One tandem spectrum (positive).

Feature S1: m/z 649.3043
60.0445  1302 = C2H6NO+ / 70.0651  6030 = C4H8N+ / 72.0807  1395 = C4H10N+ / 84.0443  8491 = C4H6NO+
84.0807  3535 = C5H10N+ / 86.0963  9062 = C5H12N+ / 102.0549  10000 = C4H8NO2+ / 129.1022  1747 = C6H13N2O+
130.0498  1223 = C5H8NO3+ / 155.0814  5151 = C7H11N2O2+ / 173.0919  3516 = C7H13N2O3+ / 173.1283  2064 = C8H17N2O2+
181.0604  1342 = C8H9N2O3+ / 183.0763  3481 = C8H11N2O3+ / 199.0713  2622 = C8H11N2O4+ / 201.0866  2216 = C8H13N2O4+
217.0818  1252 = C8H13N2O5+ / 383.1920  1235 / 399.1494  2432 / 417.1602  1205
502.2493  1214 / 512.2342  2947
Which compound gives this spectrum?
C26H45N6O13+; most likely C26H44N6O13 as [M+H]+. No structure assigned. Eluted at 213 s.

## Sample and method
Organism: Mus musculus
Mass spectrometer: Q Exactive
Dataset: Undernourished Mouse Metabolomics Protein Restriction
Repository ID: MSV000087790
